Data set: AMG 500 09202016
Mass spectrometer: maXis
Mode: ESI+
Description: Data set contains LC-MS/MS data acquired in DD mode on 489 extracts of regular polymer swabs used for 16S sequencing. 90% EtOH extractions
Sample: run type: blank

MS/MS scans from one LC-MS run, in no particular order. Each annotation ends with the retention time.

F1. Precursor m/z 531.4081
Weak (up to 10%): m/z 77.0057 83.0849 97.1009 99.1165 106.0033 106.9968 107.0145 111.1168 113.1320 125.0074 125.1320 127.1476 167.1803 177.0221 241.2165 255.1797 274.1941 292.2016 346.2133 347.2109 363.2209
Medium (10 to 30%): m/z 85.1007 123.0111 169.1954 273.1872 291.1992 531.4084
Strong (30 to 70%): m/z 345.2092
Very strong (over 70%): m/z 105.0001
C30H58O5S, [M+H]+, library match (level 2). SMILES CCCCCCCCCCCCOC(=O)CCSCCC(=O)OCCCCCCC(O)CCCCC The spectrum does not place double bonds or branches. It comes off at 526 s.
Peak assignments: 77.0057: C2H5OS+ | 83.0849: C6H11+ | 85.1007: C6H13+ | 97.1009: C7H13+ | 99.1165: C7H15+ | 105.0001: C3H5O2S+ | 111.1168: C8H15+ | 113.1320: C8H17+ | 123.0111: C3H7O3S+ | 125.1320: C9H17+ | 127.1476: C9H19+ | 167.1803: C12H23+ | 169.1954: C12H25+ | 177.0221: C6H9O4S+ | 241.2165: C15H29O2+ | 273.1872: C15H29O2S+ | 291.1992: C15H31O3S+ | 345.2092: C18H33O4S+ | 363.2209: C18H35O5S+ | 531.4084: C30H59O5S+ precursor

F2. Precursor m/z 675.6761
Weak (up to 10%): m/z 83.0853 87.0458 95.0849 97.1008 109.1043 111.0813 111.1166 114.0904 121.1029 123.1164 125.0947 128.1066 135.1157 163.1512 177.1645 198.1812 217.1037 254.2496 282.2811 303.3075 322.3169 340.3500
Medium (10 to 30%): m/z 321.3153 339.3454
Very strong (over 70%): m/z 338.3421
Composition C44H87N2O2+; not identified further. (p = 0.99). It comes off at 475 s.
Peak assignments: 321.3153: C22H41O+ | 338.3421: C22H44NO+

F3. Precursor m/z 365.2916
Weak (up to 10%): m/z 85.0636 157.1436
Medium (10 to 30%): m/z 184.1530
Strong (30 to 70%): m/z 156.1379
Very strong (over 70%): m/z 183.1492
Composition C20H37N4O2+; not identified further. (p = 0.97). It comes off at 174 s.
Peak assignments: 156.1379: C9H18NO+ | 183.1492: C10H19N2O+

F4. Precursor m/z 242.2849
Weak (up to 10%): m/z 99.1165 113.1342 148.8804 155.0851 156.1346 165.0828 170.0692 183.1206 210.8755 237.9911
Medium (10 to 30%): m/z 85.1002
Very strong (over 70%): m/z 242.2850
Composition C16H36N+; not identified further. Class: Organonitrogen compounds. (p = 1.00). It comes off at 504 s.
Peak assignments: 85.1002: C6H13+ | 99.1165: C7H15+ | 242.2850: C16H36N+ precursor

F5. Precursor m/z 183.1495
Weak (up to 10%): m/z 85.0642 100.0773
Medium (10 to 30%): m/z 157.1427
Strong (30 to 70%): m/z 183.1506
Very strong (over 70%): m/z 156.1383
Likely formula C10H18N2O ([M+H]+, ion C10H19N2O+). (p = 0.98). It comes off at 174 s.
Peak assignments: 85.0642: C5H9O+ (loss of C5H10N2) | 156.1383: C9H18NO+ (loss of HCN) | 183.1506: C10H19N2O+ precursor
